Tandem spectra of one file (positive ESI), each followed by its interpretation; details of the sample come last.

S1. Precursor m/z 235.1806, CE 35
peak 87.0994 / 51
peak 86.0961 / 100 C5H12N+
peak 58.0648 / 4
Annotation?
Ion C14H23N2O+, likely [M+H]+ of C14H22N2O; structure open. (p = 0.99). Retention 92 s.

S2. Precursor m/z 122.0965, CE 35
peak 96.0804 / 52 C6H10N+ (C2H2 lost)
peak 83.0602 / 41
peak 68.0492 / 40 C4H6N+ (C4H6 lost)
peak 56.0492 / 100 C3H6N+ (C5H6 lost)
peak 42.0336 / 73 C2H4N+ (C6H8 lost)
peak 40.9386 / 17
Which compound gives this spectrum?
Ion formula C8H12N+; adduct and structure open. (p = 0.93). Retention 89 s.
Structure candidates for C8H13NO [M+H-H2O]+, most likely first: Tropinone, CN1C2CCC1CC(=O)C2 13% | 4,5-Dimethyl-2-propyloxazole, CCCc1nc(C)c(C)o1 4% | not listed 83%

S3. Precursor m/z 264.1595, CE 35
peak 179.7888 / 10
peak 151.1021 / 18
peak 150.0992 / 31
peak 149.0957 / 100 C10H13O+
peak 130.0857 / 12 C6H12NO2+
peak 121.0644 / 26 C8H9O+
peak 102.0909 / 42 C5H12NO+
peak 88.0753 / 28 C4H10NO+
peak 87.0433 / 10 C4H7O2+
peak 64.0831 / 9
peak 54.9181 / 9
peak 46.0419 / 9
peak 45.9904 / 11
Annotation?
Ion C15H22NO3+, likely [M+H]+ of C15H21NO3; structure open. (p = 0.95). Retention 93 s.
Structure candidates for C15H21NO3 [M+H]+, most likely first: 2-(4-methoxyphenyl)-2-methyl-1-morpholin-4-ylpropan-1-one, COc1ccc(C(C)(C)C(=O)N2CCOCC2)cc1 6% | 1-(4-methoxyphenyl)-2-methyl-2-morpholin-4-ylpropan-1-one, COc1ccc(C(=O)C(C)(C)N2CCOCC2)cc1 4% | 2-(2-methoxyphenyl)-2-methyl-1-morpholin-4-ylpropan-1-one, COc1ccccc1C(C)(C)C(=O)N1CCOCC1 3% | not listed 87%

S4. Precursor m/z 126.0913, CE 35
peak 126.0909 / 46 C7H12NO+ (precursor)
peak 98.0960 / 13 C6H12N+ (CO lost)
peak 98.0596 / 7 C5H8NO+ (C2H4 lost)
peak 70.0648 / 6 C4H8N+ (C3H4O lost)
peak 69.0332 / 100 C4H5O+ (C3H7N lost)
peak 68.0492 / 2
peak 58.0648 / 21 C3H8N+ (C4H4O lost)
peak 56.0492 / 4
peak 55.0540 / 5 C4H7+ (C3H5NO lost)
peak 42.0336 / 6 C2H4N+ (C5H8O lost)
peak 41.0384 / 52 C3H5+ (C4H7NO lost)
Best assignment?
Ion formula C7H12NO+; adduct and structure open. May be an in-source fragment. (p = 1.00). Retention 93 s.

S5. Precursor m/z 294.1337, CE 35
peak 266.1386 / 5 C14H20NO4+ (CO lost)
peak 248.1277 / 10 C14H18NO3+ (CH2O2 lost)
peak 177.0904 / 5 C11H13O2+
peak 158.0805 / 4 C7H12NO3+
peak 149.0956 / 100 C10H13O+
peak 130.0858 / 30 C6H12NO2+
peak 121.0643 / 15 C8H9O+
peak 109.0645 / 4 C7H9O+
peak 84.0805 / 5 C5H10N+
peak 74.0935 / 3
peak 73.0281 / 15 C3H5O2+
peak 72.0440 / 15 C3H6NO+
peak 57.0698 / 4
peak 53.0302 / 3
Best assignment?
Ion C15H20NO5+, likely [M+H]+ of C15H19NO5; structure open. (p = 0.96). Retention 92 s.

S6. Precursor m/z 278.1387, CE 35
peak 278.1380 / 9 C15H20NO4+ (precursor)
peak 177.0905 / 9 C11H13O2+
peak 170.0806 / 24 C8H12NO3+
peak 159.0798 / 6 C11H11O+
peak 149.0957 / 87 C10H13O+
peak 142.0858 / 100 C7H12NO2+
peak 121.0644 / 45 C8H9O+
peak 114.0909 / 83 C6H12NO+
peak 109.0643 / 8 C7H9O+
peak 102.0546 / 11 C4H8NO2+
peak 101.0469 / 4
peak 100.0389 / 8 C4H6NO2+
peak 84.0804 / 21 C5H10N+
peak 56.0492 / 5 C3H6N+
What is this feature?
Ion formula C15H20NO4+; adduct and structure open. (p = 0.99). Retention 91 s.

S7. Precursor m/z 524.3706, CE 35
peak 185.0765 / 22
peak 184.0731 / 100 C5H15NO4P+
peak 124.9995 / 8 C2H6O4P+
peak 105.1100 / 13
peak 104.1067 / 56 C5H14NO+
peak 87.0995 / 4
peak 86.0961 / 17 C5H12N+
peak 60.0805 / 4 C3H10N+
Annotation?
[M+H]+ of LPC 18:0, C26H54NO7P (rule-based lipid annotation). Branching and the place of the chain on the backbone are not determined. Retention 91 s.

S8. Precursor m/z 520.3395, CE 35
peak 520.3386 / 8 C26H51NO7P+ (precursor)
peak 184.0731 / 100 C5H15NO4P+
peak 124.9996 / 8 C2H6O4P+
peak 104.1068 / 53 C5H14NO+
peak 86.0963 / 16 C5H12N+
peak 60.0806 / 4 C3H10N+
Best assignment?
Fragments are those of a lysophosphatidylcholine. Mass fits LPC 18:2, C26H50NO7P, as [M+H]+. The chain is known only by its carbons and double bonds. Retention 90 s.

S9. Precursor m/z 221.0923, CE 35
peak 221.0914 / 6 C11H13N2O3+ (precursor)
peak 175.0861 / 61 C10H11N2O+ (CH2O2 lost)
peak 158.0595 / 66 C10H8NO+ (CH5NO2 lost)
peak 157.0755 / 20 C10H9N2+ (CH2O2 + H2O lost)
peak 132.0439 / 80 C8H6NO+ (C3H7NO2 lost)
peak 130.0647 / 100 C9H8N+ (C2H5NO3 lost)
peak 119.0853 / 3
peak 107.0487 / 6 C7H7O+
peak 105.0695 / 3
peak 104.0492 / 3
peak 94.0647 / 11 C6H8N+
peak 91.0538 / 4
peak 82.0284 / 7 C4H4NO+
peak 81.0695 / 4
Which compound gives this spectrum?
Ion C11H13N2O3+, likely [M+H]+ of C11H12N2O3; structure open. (p = 0.99). Retention 91 s.
Structure candidates for C11H12N2O3 [M+H]+, most likely first: Oxindolylalanine, NC(CC1C(=O)Nc2ccccc21)C(=O)O 47% | O=C(O)C1CC2c3ccccc3NOC2N1 7% | O=C(O)C1CC2(O)c3ccccc3NC2N1 4% | O=C(O)C1NC2Nc3ccccc3C2C1O 4% | not listed 38%

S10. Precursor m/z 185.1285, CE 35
peak 185.1281 / 4 C9H17N2O2+ (precursor)
peak 143.1174 / 5 C7H15N2O+ (C2H2O lost)
peak 126.0909 / 100 C7H12NO+ (C2H5NO lost)
peak 125.1068 / 14 C7H13N2+ (C2H4O2 lost)
peak 100.0753 / 11 C5H10NO+ (C4H7NO lost)
peak 98.0596 / 69 C5H8NO+ (C4H9NO lost)
peak 70.0648 / 13 C4H8N+
peak 69.0332 / 4 C4H5O+
peak 43.0177 / 4 C2H3O+
What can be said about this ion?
Ion formula C9H17N2O2+; adduct and structure open. (p = 1.00). Retention 91 s.

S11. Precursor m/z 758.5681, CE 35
peak 758.5682 / 5 C42H81NO8P+ (precursor)
peak 184.0732 / 100 C5H15NO4P+
peak 124.9996 / 7 C2H6O4P+
peak 86.0963 / 11 C5H12N+
What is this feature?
[M+H]+ of PC 34:2, C42H80NO8P. (p = 0.97). Retention 94 s.

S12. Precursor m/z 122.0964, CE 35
peak 122.0959 / 100 C8H12N+ (precursor)
peak 107.0725 / 6 C7H9N+•
peak 106.0647 / 4 C7H8N+ (CH4 lost)
peak 95.0487 / 3
peak 94.0648 / 1 C6H8N+ (C2H4 lost)
peak 81.0695 / 6 C6H9+ (C2H3N lost)
peak 81.0444 / 1
peak 79.0538 / 20 C6H7+ (C2H5N lost)
peak 77.0383 / 1
peak 66.0461 / 1
peak 65.0383 / 1 C5H5+ (C3H7N lost)
peak 53.0383 / 7 C4H5+ (C4H7N lost)
peak 42.0336 / 2 C2H4N+ (C6H8 lost)
peak 41.0384 / 4 C3H5+ (C5H7N lost)
Best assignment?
Ion formula C8H12N+; adduct and structure open. Likely class: Pyridines and derivatives. (p = 1.00). Retention 94 s.

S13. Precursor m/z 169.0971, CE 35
peak 124.0752 / 11 C7H10NO+ (CH3NO lost)
peak 96.0804 / 16 C6H10N+ (C2H3NO2 lost)
peak 84.0440 / 20 C4H6NO+ (C4H7NO lost)
peak 68.0492 / 4
peak 58.0648 / 100 C3H8N+
peak 56.0492 / 11 C3H6N+
peak 43.0540 / 2
peak 43.0177 / 2
peak 41.0384 / 7 C3H5+
Best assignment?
Ion C8H13N2O2+, likely [M+H]+ of C8H12N2O2; structure open. (p = 0.78). Retention 91 s.

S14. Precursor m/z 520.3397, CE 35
peak 520.3386 / 8 C26H51NO7P+ (precursor)
peak 184.0732 / 100 C5H15NO4P+
peak 124.9997 / 8 C2H6O4P+
peak 104.1068 / 53 C5H14NO+
peak 86.0963 / 17 C5H12N+
peak 60.0807 / 4
Identity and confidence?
Level 3: LPC 18:2 | C26H50NO7P | [M+H]+. Double-bond position and branching are not determined. Retention 95 s.

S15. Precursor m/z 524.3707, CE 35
peak 524.3704 / 11 C26H55NO7P+ (precursor)
peak 184.0732 / 100 C5H15NO4P+
peak 124.9997 / 6 C2H6O4P+
peak 104.1068 / 53 C5H14NO+
peak 86.0963 / 15 C5H12N+
peak 60.0807 / 4
Annotation?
lysophosphatidylcholine; LPC 18:0; C26H54NO7P; [M+H]+. Retention 90 s.

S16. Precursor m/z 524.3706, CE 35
peak 185.0766 / 26
peak 184.0732 / 100 C5H15NO4P+
peak 124.9997 / 8 C2H6O4P+
peak 105.1102 / 12
peak 104.1068 / 56 C5H14NO+
peak 87.0996 / 4
peak 86.0963 / 16 C5H12N+
peak 60.0807 / 4 C3H10N+
What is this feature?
LPC 18:0, C26H54NO7P, [M+H]+; lysophosphatidylcholine by its class-specific fragments. Retention 96 s.

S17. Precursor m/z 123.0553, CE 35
peak 123.0548 / 60 C6H7N2O+ (precursor)
peak 96.0440 / 23 C5H6NO+ (HCN lost)
peak 81.0695 / 6
peak 80.0491 / 100 C5H6N+ (HNCO lost)
peak 79.0539 / 6
peak 78.0335 / 7 C5H4N+ (CH3NO lost)
peak 67.0539 / 3
peak 55.0540 / 3
peak 53.0383 / 15 C4H5+ (C2H2N2O lost)
peak 43.0177 / 4
peak 42.0336 / 3
peak 41.0384 / 2
Annotation?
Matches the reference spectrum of Nicotinamide. Formula C6H6N2O, ion [M+H]+, structure NC(=O)c1cccnc1. Regioisomers cannot be ruled out by MS2. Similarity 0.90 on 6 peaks. Retention 92 s.

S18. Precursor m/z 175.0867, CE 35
peak 175.0860 / 12 C10H11N2O+ (precursor)
peak 158.0594 / 34 C10H8NO+ (NH3 lost)
peak 157.0755 / 17 C10H9N2+ (H2O lost)
peak 132.0439 / 92 C8H6NO+ (C2H5N lost)
peak 130.0647 / 100 C9H8N+ (CH3NO lost)
peak 118.0647 / 5 C8H8N+ (C2H3NO lost)
peak 104.0491 / 24 C7H6N+ (C3H5NO lost)
peak 103.0538 / 11 C8H7+ (C2H4N2O lost)
peak 95.0488 / 9 C6H7O+ (C4H4N2 lost)
peak 94.0648 / 8 C6H8N+ (C4H3NO lost)
peak 91.0538 / 5 C7H7+ (C3H4N2O lost)
peak 82.0284 / 7 C4H4NO+ (C6H7N lost)
peak 77.0383 / 3
peak 44.0493 / 18 C2H6N+
Annotation?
Ion formula C10H11N2O+; adduct and structure open. May be an in-source fragment. (p = 1.00). Retention 91 s.

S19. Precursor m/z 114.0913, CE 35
peak 114.0909 / 100 C6H12NO+ (precursor)
peak 96.0804 / 11 C6H10N+ (H2O lost)
peak 79.0539 / 20 C6H7+ (H2O + NH3 lost)
peak 72.0806 / 5 C4H10N+ (C2H2O lost)
peak 70.0649 / 5 C4H8N+ (C2H4O lost)
peak 69.0696 / 19 C5H9+ (CH3NO lost)
peak 68.0491 / 5 C4H6N+ (C2H6O lost)
peak 55.0539 / 13 C4H7+ (C2H5NO lost)
peak 44.0493 / 52 C2H6N+ (C4H6O lost)
peak 44.0129 / 25 CH2NO+ (C5H10 lost)
peak 43.0541 / 6 C3H7+ (C3H5NO lost)
peak 43.0288 / 7
peak 42.0336 / 8 C2H4N+ (C4H8O lost)
peak 41.0384 / 19 C3H5+ (C3H7NO lost)
Identity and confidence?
Ion formula C6H12NO+; adduct and structure open. (p = 1.00). Retention 93 s.

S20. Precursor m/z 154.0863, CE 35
peak 126.0909 / 100 C7H12NO+ (CO lost)
peak 98.0960 / 13 C6H12N+ (C2O2 lost)
peak 98.0597 / 2
peak 95.0853 / 2
peak 70.0650 / 2
peak 69.0332 / 91 C4H5O+ (C4H7NO lost)
peak 58.0649 / 19 C3H8N+ (C5H4O2 lost)
peak 56.0492 / 3
peak 55.0540 / 5 C4H7+ (C4H5NO2 lost)
peak 41.0384 / 25 C3H5+
Best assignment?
Ion formula C8H12NO2+; adduct and structure open. Likely class: Carboxylic acids and derivatives. (p = 1.00). Retention 94 s.

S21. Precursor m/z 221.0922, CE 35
peak 221.0919 / 9 C11H13N2O3+ (precursor)
peak 175.0865 / 69 C10H11N2O+ (CH2O2 lost)
peak 158.0598 / 68 C10H8NO+ (CH5NO2 lost)
peak 157.0759 / 23 C10H9N2+ (CH2O2 + H2O lost)
peak 150.0997 / 3
peak 132.0442 / 80 C8H6NO+ (C3H7NO2 lost)
peak 130.0650 / 100 C9H8N+ (C2H5NO3 lost)
peak 107.0491 / 4 C7H7O+
peak 105.0699 / 3
peak 104.0492 / 3
peak 103.0541 / 3
peak 94.0649 / 11 C6H8N+
peak 91.0541 / 2
peak 82.0285 / 7 C4H4NO+
What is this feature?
Ion C11H13N2O3+, likely [M+H]+ of C11H12N2O3; structure open. (p = 0.99). Retention 96 s.
Structure candidates for C11H12N2O3 [M+H]+, most likely first: Oxindolylalanine, NC(CC1C(=O)Nc2ccccc21)C(=O)O 47% | O=C(O)C1CC2c3ccccc3NOC2N1 7% | O=C(O)C1CC2(O)c3ccccc3NC2N1 4% | O=C(O)C1NC2Nc3ccccc3C2C1O 4% | not listed 38%

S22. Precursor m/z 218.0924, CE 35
peak 147.0549 / 2
peak 145.0756 / 100 C9H9N2+ (C2H3NO2 lost)
peak 118.0647 / 11 C8H8N+
peak 91.0538 / 4 C7H7+
peak 74.0234 / 3
Annotation?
Ion C11H12N3O2+, likely [M+H]+ of C11H11N3O2; structure open. (p = 0.84). Retention 94 s.

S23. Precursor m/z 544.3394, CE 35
peak 544.3387 / 9 C26H52NNaO7P+ (precursor)
peak 184.0732 / 100
peak 124.9996 / 9
peak 104.1068 / 61 C5H14NO+
peak 86.0963 / 20 C5H12N+
Identity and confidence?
Ion formula C26H52NNaO7P+; adduct and structure open. Another ion of the same compound would help confirm this. (p = 0.97). Retention 93 s.

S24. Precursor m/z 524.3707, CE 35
peak 524.3698 / 9 C26H55NO7P+ (precursor)
peak 184.0732 / 100 C5H15NO4P+
peak 124.9996 / 7 C2H6O4P+
peak 104.1068 / 51 C5H14NO+
peak 86.0963 / 17 C5H12N+
peak 60.0807 / 4
What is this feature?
Lipid: LPC 18:0 (C26H54NO7P, [M+H]+). Retention 95 s.

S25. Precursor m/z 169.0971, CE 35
peak 126.0909 / 100 C7H12NO+ (HNCO lost)
peak 98.0960 / 7 C6H12N+ (C2HNO2 lost)
peak 98.0597 / 2
peak 89.0705 / 4
peak 83.0851 / 2
peak 72.0441 / 9 C3H6NO+ (C5H7NO lost)
peak 69.0332 / 39 C4H5O+
peak 58.0649 / 11 C3H8N+
peak 55.0540 / 7 C4H7+
peak 46.0649 / 7 C2H8N+
peak 41.0384 / 8 C3H5+
Identity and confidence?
Ion C8H13N2O2+, likely [M+H]+ of C8H12N2O2; structure open. (p = 0.88). Retention 95 s.
Structure candidates, most likely first: Hexamethylene diisocyanate, O=C=NCCCCCCN=C=O as [M+H]+ 30% | N-hydroxy-2-(2-oxopyrrolidin-1-yl)butanamide, CCC(C(=O)NO)N1CCCC1=O as [M+H-H2O]+ 15% | 2,3-diisocyanato-2,3-dimethylbutane, CC(C)(N=C=O)C(C)(C)N=C=O as [M+H]+ 6% | 1-(2-isocyanatopropyl)pyrrolidin-2-one, CC(CN1CCCC1=O)N=C=O as [M+H]+ 5% | 3,4-diisocyanatohexane, CCC(N=C=O)C(CC)N=C=O as [M+H]+ 5% | not listed 39%

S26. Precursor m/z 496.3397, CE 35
peak 185.0766 / 26
peak 184.0732 / 100 C5H15NO4P+
peak 124.9995 / 8 C2H6O4P+
peak 105.1100 / 13
peak 104.1067 / 51 C5H14NO+
peak 87.0995 / 4
peak 86.0961 / 16 C5H12N+
peak 60.0805 / 4 C3H10N+
Best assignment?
LPC 16:0, C24H50NO7P, [M+H]+; lysophosphatidylcholine by its class-specific fragments. The spectrum gives chain length, not branching or attachment site. Retention 90 s.

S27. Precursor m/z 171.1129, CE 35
peak 154.0858 / 4 C8H12NO2+ (NH3 lost)
peak 126.0909 / 100 C7H12NO+ (CH3NO lost)
peak 98.0960 / 6 C6H12N+ (C2H3NO2 lost)
peak 72.0440 / 2
peak 69.0332 / 32 C4H5O+
peak 58.0649 / 7 C3H8N+
peak 55.0540 / 3 C4H7+
peak 41.0384 / 6 C3H5+
Annotation?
C8H14N2O2, seen as [M+H]+. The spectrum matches Levetiracetam, N1(C(CC)C(N)=O)CCCC1=O (MSI level 2). Regioisomers cannot be ruled out by MS2. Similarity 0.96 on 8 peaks. Retention 90 s.

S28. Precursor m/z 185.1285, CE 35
peak 185.1280 / 5 C9H17N2O2+ (precursor)
peak 143.1174 / 5 C7H15N2O+ (C2H2O lost)
peak 126.0909 / 100 C7H12NO+ (C2H5NO lost)
peak 125.1069 / 16 C7H13N2+ (C2H4O2 lost)
peak 100.0753 / 11 C5H10NO+ (C4H7NO lost)
peak 98.0597 / 71 C5H8NO+ (C4H9NO lost)
peak 70.0648 / 13 C4H8N+
peak 69.0332 / 4 C4H5O+
peak 43.0177 / 5 C2H3O+
What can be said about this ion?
Ion formula C9H17N2O2+; adduct and structure open. (p = 1.00). Retention 96 s.

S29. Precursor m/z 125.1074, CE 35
peak 125.1068 / 100 C7H13N2+ (precursor)
peak 110.0834 / 27
peak 109.0756 / 22 C6H9N2+ (CH4 lost)
peak 95.0600 / 10 C5H7N2+ (C2H6 lost)
peak 84.0442 / 2
peak 83.0602 / 1
peak 69.0444 / 54 C3H5N2+ (C4H8 lost)
peak 57.0696 / 25 C4H9+ (C3H4N2 lost)
peak 42.0336 / 7 C2H4N+ (C5H9N lost)
peak 41.0384 / 5 C3H5+ (C4H8N2 lost)
Best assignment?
Ion formula C7H13N2+; adduct and structure open. May be an in-source fragment. (p = 1.00). Retention 90 s.

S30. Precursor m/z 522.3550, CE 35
peak 522.3538 / 10 C26H53NO7P+ (precursor)
peak 184.0731 / 100 C5H15NO4P+
peak 124.9996 / 7 C2H6O4P+
peak 104.1068 / 55 C5H14NO+
peak 86.0962 / 16 C5H12N+
peak 60.0806 / 3
What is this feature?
LPC 18:1, C26H52NO7P, [M+H]+; lysophosphatidylcholine by its class-specific fragments. The chain is known only by its carbons and double bonds. Retention 93 s.

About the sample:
Species: Homo sapiens
Instrument: Thermo Orbitrap Fusion Lumos Tribrid
Time: day 28 after CAR T infusion
Clinical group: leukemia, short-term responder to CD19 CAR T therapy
Method: HILIC positive
Treatment: CD19 CAR T cell therapy
Material: bone marrow serum
Sample: sample source: Bone marrow serum
Title: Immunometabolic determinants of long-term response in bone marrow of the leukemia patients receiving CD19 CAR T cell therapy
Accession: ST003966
